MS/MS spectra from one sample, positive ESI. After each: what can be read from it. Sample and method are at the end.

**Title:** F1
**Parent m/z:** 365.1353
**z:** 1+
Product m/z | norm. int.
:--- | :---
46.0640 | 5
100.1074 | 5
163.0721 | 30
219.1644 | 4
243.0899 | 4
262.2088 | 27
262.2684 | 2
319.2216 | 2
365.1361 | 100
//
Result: Not annotated.

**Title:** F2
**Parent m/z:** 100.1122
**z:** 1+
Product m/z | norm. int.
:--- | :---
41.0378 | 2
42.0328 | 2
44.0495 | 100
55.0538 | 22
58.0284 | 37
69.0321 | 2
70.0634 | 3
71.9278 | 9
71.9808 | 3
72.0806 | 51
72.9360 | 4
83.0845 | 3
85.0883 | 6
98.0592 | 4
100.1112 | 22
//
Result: Ion C6H14N+, likely [M+H]+ of C6H13N; structure open.
Peak formulas, by exact mass: 44.0495 = C2H6N+ loss of C4H8; 55.0538 = C4H7+ loss of C2H7N; 72.0806 = C4H10N+ loss of C2H4; 100.1112 = C6H14N+ (precursor)
Chance of each structure for C6H13N [M+H]+: CC1CCCCN1: 0.13; Cyclohexylamine, NC1CCCCC1: 0.06; 2,5-dimethylpyrrolidine, CC1CCC(C)N1: 0.03; none of these: 0.78

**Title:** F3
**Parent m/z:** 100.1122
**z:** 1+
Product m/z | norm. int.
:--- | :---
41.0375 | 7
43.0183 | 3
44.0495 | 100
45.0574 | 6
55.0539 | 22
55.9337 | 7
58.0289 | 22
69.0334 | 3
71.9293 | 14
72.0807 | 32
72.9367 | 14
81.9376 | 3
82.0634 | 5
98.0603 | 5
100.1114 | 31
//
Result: Ion C6H14N+, likely [M+H]+ of C6H13N; structure open.
Peak formulas, by exact mass: 41.0375 = C3H5+ loss of C3H9N; 44.0495 = C2H6N+ loss of C4H8; 55.0539 = C4H7+ loss of C2H7N; 72.0807 = C4H10N+ loss of C2H4; 100.1114 = C6H14N+ (precursor)
Chance of each structure for C6H13N [M+H]+: CC1CCCCN1: 0.13; Cyclohexylamine, NC1CCCCC1: 0.06; 2,5-dimethylpyrrolidine, CC1CCC(C)N1: 0.03; none of these: 0.78

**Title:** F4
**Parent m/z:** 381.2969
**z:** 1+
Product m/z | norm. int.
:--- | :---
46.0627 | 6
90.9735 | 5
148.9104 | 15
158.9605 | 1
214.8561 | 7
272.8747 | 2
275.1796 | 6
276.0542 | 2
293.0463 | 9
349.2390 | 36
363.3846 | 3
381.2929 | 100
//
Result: Not annotated.

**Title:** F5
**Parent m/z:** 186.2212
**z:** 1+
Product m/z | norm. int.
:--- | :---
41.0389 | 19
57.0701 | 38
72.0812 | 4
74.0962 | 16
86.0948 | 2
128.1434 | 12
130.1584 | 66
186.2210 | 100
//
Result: Putatively Tributylamine (C12H27N, [M+H]+): CCCCN(CCCC)CCCC No standard was run, so an isomer is possible. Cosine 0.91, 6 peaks.
Peak formulas, by exact mass: 57.0701 = C4H9+; 72.0812 = C4H10N+; 74.0962 = C4H12N+; 128.1434 = C8H18N+ loss of C4H10; 130.1584 = C8H20N+ loss of C4H8; 186.2210 = C12H28N+ (precursor)

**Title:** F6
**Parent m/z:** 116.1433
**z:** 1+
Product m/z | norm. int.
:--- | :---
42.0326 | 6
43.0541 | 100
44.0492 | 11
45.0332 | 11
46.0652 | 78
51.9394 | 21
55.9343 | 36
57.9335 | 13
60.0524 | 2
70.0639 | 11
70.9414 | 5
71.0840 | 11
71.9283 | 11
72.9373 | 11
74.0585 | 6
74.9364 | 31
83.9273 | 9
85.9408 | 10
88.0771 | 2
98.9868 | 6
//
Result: Ion C7H18N+, likely [M+H]+ of C7H17N; structure open. Likely class: Organonitrogen compounds.
Peak formulas, by exact mass: 43.0541 = C3H7+ loss of C4H11N; 44.0492 = C2H6N+ loss of C5H12; 46.0652 = C2H8N+ loss of C5H10
Chance of each structure for C7H17N [M+H]+: N,N-dimethylpentan-1-amine, CCCCCN(C)C: 0.10; none of these: 0.90

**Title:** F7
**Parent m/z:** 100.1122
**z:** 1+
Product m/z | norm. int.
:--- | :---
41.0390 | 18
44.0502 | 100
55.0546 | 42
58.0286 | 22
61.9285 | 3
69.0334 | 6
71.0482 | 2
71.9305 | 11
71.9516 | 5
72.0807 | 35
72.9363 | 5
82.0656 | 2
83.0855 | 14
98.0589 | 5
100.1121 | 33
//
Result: Ion C6H14N+, likely [M+H]+ of C6H13N; structure open.
Peak formulas, by exact mass: 41.0390 = C3H5+ loss of C3H9N; 44.0502 = C2H6N+ loss of C4H8; 55.0546 = C4H7+ loss of C2H7N; 72.0807 = C4H10N+ loss of C2H4; 83.0855 = C6H11+ loss of NH3; 100.1121 = C6H14N+ (precursor)
Chance of each structure for C6H13N [M+H]+: CC1CCCCN1: 0.13; Cyclohexylamine, NC1CCCCC1: 0.06; 2,5-dimethylpyrrolidine, CC1CCC(C)N1: 0.03; none of these: 0.78

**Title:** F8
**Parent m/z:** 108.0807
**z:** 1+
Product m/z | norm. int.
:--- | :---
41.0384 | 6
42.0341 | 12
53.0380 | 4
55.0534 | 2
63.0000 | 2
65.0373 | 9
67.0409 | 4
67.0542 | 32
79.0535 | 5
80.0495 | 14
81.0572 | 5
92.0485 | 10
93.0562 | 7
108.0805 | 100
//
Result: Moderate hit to 2,6-Dimethylpyridine, c1ccc(C)nc1C; C7H9N as [M+H]+. The formula is firmer than the structure. Class: Pyridines and derivatives. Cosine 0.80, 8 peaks.
Peak formulas, by exact mass: 41.0384 = C3H5+ loss of C4H5N; 42.0341 = C2H4N+ loss of C5H6; 67.0542 = C5H7+ loss of C2H3N; 79.0535 = C6H7+ loss of CH3N; 80.0495 = C5H6N+ loss of C2H4; 92.0485 = C6H6N+ loss of CH4; 93.0562 = C6H7N+•; 108.0805 = C7H10N+ (precursor)

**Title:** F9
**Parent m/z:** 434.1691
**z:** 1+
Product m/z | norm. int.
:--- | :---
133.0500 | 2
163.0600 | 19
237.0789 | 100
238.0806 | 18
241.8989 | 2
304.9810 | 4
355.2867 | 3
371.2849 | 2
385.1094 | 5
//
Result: Not annotated.

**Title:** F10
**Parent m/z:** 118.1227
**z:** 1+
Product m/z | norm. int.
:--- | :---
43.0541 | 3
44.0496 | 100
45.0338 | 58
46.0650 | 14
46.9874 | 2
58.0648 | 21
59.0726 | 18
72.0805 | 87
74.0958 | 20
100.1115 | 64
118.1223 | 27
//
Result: Level 2: N,N-Diethylethanolamine | C6H15NO | [M+H]+ | CCN(CC)CCO Isomers are not excluded. Compound class: Organic nitrogen compounds / Organonitrogen compounds. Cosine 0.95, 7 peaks.
Peak formulas, by exact mass: 44.0496 = C2H6N+ loss of C4H10O; 45.0338 = C2H5O+ loss of C4H11N; 46.0650 = C2H8N+ loss of C4H8O; 58.0648 = C3H8N+ loss of C3H8O; 72.0805 = C4H10N+ loss of C2H6O; 74.0958 = C4H12N+ loss of C2H4O; 100.1115 = C6H14N+ loss of H2O; 118.1223 = C6H16NO+ (precursor)

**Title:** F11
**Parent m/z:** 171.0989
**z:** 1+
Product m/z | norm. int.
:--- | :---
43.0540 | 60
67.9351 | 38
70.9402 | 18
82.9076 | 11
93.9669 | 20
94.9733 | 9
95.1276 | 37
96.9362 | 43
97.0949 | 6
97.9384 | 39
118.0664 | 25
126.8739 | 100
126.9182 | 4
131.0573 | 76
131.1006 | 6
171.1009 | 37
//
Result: Not annotated.

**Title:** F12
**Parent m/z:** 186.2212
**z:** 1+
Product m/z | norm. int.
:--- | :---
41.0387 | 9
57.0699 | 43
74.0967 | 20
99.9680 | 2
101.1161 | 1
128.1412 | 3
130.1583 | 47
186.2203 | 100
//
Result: Ion formula C12H28N+; adduct and structure open. Likely class: Organonitrogen compounds.
Peak formulas, by exact mass: 41.0387 = C3H5+; 57.0699 = C4H9+; 74.0967 = C4H12N+; 130.1583 = C8H20N+ loss of C4H8; 186.2203 = C12H28N+ (precursor)

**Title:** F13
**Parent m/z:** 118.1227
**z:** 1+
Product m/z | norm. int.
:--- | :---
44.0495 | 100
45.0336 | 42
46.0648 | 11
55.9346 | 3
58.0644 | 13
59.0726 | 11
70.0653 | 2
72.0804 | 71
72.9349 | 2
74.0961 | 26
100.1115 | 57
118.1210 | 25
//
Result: [M+H]+, C6H15NO, CCN(CC)CCO, N,N-Diethylethanolamine [level 2]. (Organonitrogen compounds). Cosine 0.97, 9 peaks.
Peak formulas, by exact mass: 44.0495 = C2H6N+ loss of C4H10O; 45.0336 = C2H5O+ loss of C4H11N; 46.0648 = C2H8N+ loss of C4H8O; 58.0644 = C3H8N+ loss of C3H8O; 70.0653 = C4H8N+ loss of C2H8O; 72.0804 = C4H10N+ loss of C2H6O; 74.0961 = C4H12N+ loss of C2H4O; 100.1115 = C6H14N+ loss of H2O; 118.1210 = C6H16NO+ (precursor)

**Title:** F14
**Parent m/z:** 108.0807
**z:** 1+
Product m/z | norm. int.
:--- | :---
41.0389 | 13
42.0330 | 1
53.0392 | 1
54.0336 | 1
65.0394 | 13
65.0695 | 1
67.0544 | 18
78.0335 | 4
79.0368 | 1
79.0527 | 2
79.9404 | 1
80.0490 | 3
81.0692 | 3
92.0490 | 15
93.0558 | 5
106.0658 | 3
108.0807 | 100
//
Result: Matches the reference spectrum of 2,6-Dimethylpyridine. Formula C7H9N, ion [M+H]+, structure Cc1cccc(C)n1. Belongs to Organoheterocyclic compounds > Pyridines and derivatives. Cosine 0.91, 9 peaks.
Peak formulas, by exact mass: 41.0389 = C3H5+ loss of C4H5N; 42.0330 = C2H4N+ loss of C5H6; 67.0544 = C5H7+ loss of C2H3N; 80.0490 = C5H6N+ loss of C2H4; 92.0490 = C6H6N+ loss of CH4; 108.0807 = C7H10N+ (precursor)

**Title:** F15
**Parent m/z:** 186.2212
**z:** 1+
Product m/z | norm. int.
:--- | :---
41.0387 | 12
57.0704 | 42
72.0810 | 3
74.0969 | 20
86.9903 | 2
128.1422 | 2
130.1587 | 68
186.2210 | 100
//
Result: [M+H]+ of Tributylamine (C12H27N); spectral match. CCCCN(CCCC)CCCC Isomers are not excluded. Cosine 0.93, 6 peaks.
Peak formulas, by exact mass: 57.0704 = C4H9+; 72.0810 = C4H10N+; 74.0969 = C4H12N+; 128.1422 = C8H18N+ loss of C4H10; 130.1587 = C8H20N+ loss of C4H8; 186.2210 = C12H28N+ (precursor)

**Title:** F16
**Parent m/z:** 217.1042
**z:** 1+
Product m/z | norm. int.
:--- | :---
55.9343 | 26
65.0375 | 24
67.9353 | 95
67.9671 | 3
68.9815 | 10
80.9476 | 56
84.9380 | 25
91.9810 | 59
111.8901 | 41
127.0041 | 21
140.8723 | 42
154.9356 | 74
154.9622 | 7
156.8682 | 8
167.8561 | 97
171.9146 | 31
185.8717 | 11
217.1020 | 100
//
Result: No annotation.

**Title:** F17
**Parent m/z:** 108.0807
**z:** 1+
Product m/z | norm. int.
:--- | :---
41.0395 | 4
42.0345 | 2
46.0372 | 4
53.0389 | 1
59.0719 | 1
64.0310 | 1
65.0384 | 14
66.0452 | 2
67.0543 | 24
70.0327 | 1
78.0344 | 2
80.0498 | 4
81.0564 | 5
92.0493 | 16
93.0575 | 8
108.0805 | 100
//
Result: 2,6-Dimethylpyridine, C7H9N, [M+H]+, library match (level 2). SMILES n1c(C)cccc1C. Compound class: Organoheterocyclic compounds > Pyridines and derivatives. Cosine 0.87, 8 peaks.
Peak formulas, by exact mass: 41.0395 = C3H5+ loss of C4H5N; 42.0345 = C2H4N+ loss of C5H6; 65.0384 = C5H5+ loss of C2H5N; 67.0543 = C5H7+ loss of C2H3N; 80.0498 = C5H6N+ loss of C2H4; 92.0493 = C6H6N+ loss of CH4; 93.0575 = C6H7N+•; 108.0805 = C7H10N+ (precursor)

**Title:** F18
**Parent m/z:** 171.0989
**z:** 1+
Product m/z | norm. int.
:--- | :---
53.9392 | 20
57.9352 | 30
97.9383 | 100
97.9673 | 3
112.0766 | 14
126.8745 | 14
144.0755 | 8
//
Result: Unknown.

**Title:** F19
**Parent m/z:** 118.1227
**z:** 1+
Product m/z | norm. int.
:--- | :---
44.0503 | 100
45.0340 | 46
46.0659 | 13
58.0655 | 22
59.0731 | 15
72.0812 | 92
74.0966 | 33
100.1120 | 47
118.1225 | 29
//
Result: N,N-Diethylethanolamine, C6H15NO, [M+H]+, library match (level 2). SMILES CCN(CC)CCO. Compound class: Organic nitrogen compounds > Organonitrogen compounds. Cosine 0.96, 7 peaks.
Peak formulas, by exact mass: 44.0503 = C2H6N+ loss of C4H10O; 45.0340 = C2H5O+ loss of C4H11N; 46.0659 = C2H8N+ loss of C4H8O; 58.0655 = C3H8N+ loss of C3H8O; 72.0812 = C4H10N+ loss of C2H6O; 74.0966 = C4H12N+ loss of C2H4O; 100.1120 = C6H14N+ loss of H2O; 118.1225 = C6H16NO+ (precursor)

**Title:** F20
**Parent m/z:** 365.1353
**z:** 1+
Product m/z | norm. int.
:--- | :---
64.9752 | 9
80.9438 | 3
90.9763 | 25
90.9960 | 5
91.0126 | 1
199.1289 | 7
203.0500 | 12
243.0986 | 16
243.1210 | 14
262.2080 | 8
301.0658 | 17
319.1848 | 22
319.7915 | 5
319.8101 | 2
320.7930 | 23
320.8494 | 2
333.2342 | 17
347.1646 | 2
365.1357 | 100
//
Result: Not annotated.

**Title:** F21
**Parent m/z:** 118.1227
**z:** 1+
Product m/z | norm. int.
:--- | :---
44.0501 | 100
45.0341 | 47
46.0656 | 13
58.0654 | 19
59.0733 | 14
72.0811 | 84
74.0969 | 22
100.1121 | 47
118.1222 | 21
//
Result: Neutral formula C6H15NO ([M+H]+); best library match N,N-Diethylethanolamine, SMILES CCN(CC)CCO. Regioisomers cannot be ruled out by MS2. Class: Organic nitrogen compounds / Organonitrogen compounds. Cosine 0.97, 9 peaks.
Peak formulas, by exact mass: 44.0501 = C2H6N+ loss of C4H10O; 45.0341 = C2H5O+ loss of C4H11N; 46.0656 = C2H8N+ loss of C4H8O; 58.0654 = C3H8N+ loss of C3H8O; 72.0811 = C4H10N+ loss of C2H6O; 74.0969 = C4H12N+ loss of C2H4O; 100.1121 = C6H14N+ loss of H2O; 118.1222 = C6H16NO+ (precursor)

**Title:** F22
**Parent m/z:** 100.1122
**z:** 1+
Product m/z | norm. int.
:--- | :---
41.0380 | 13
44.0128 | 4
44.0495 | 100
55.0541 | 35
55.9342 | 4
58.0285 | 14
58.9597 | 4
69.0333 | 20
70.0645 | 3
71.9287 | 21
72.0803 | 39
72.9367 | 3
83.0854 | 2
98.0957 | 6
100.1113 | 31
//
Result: Ion C6H14N+, likely [M+H]+ of C6H13N; structure open.
Peak formulas, by exact mass: 41.0380 = C3H5+ loss of C3H9N; 44.0495 = C2H6N+ loss of C4H8; 55.0541 = C4H7+ loss of C2H7N; 72.0803 = C4H10N+ loss of C2H4; 100.1113 = C6H14N+ (precursor)
Chance of each structure for C6H13N [M+H]+: CC1CCCCN1: 0.13; Cyclohexylamine, NC1CCCCC1: 0.06; 2,5-dimethylpyrrolidine, CC1CCC(C)N1: 0.03; none of these: 0.78

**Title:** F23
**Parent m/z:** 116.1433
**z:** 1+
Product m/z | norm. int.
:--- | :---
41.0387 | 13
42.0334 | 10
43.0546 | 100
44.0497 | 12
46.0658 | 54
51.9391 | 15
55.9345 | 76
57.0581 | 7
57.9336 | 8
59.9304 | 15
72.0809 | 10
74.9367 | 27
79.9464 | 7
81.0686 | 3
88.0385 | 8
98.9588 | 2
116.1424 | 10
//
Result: Ion C7H18N+, likely [M+H]+ of C7H17N; structure open. Likely class: Organonitrogen compounds.
Peak formulas, by exact mass: 41.0387 = C3H5+ loss of C4H13N; 43.0546 = C3H7+ loss of C4H11N; 44.0497 = C2H6N+ loss of C5H12; 46.0658 = C2H8N+ loss of C5H10; 72.0809 = C4H10N+ loss of C3H8; 116.1424 = C7H18N+ (precursor)
Chance of each structure for C7H17N [M+H]+: N,N-dimethylpentan-1-amine, CCCCCN(C)C: 0.10; none of these: 0.90

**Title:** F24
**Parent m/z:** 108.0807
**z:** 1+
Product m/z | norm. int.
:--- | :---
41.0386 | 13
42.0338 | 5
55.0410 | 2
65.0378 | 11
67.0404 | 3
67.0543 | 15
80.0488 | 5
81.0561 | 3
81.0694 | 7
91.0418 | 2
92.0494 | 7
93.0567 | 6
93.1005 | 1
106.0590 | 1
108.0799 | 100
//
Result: Level 3: C7H9N | [M+H]+ | 2,6-Dimethylpyridine or isomer | c1ccc(C)nc1C. Belongs to Organoheterocyclic compounds > Pyridines and derivatives. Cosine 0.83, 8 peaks.
Peak formulas, by exact mass: 41.0386 = C3H5+ loss of C4H5N; 42.0338 = C2H4N+ loss of C5H6; 65.0378 = C5H5+ loss of C2H5N; 67.0543 = C5H7+ loss of C2H3N; 80.0488 = C5H6N+ loss of C2H4; 92.0494 = C6H6N+ loss of CH4; 93.0567 = C6H7N+•; 108.0799 = C7H10N+ (precursor)

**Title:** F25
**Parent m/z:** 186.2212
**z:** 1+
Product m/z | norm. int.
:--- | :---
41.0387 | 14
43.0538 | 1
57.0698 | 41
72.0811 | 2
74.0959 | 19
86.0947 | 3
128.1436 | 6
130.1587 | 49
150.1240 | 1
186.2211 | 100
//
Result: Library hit: Tributylamine; C12H27N; [M+H]+; CCCCN(CCCC)CCCC. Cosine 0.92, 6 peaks.
Peak formulas, by exact mass: 57.0698 = C4H9+; 72.0811 = C4H10N+; 74.0959 = C4H12N+; 128.1436 = C8H18N+ loss of C4H10; 130.1587 = C8H20N+ loss of C4H8; 186.2211 = C12H28N+ (precursor)

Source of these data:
Organism or sample type: Homo sapiens
Acquired on: 6545 Q-TOF LC/MS
Title: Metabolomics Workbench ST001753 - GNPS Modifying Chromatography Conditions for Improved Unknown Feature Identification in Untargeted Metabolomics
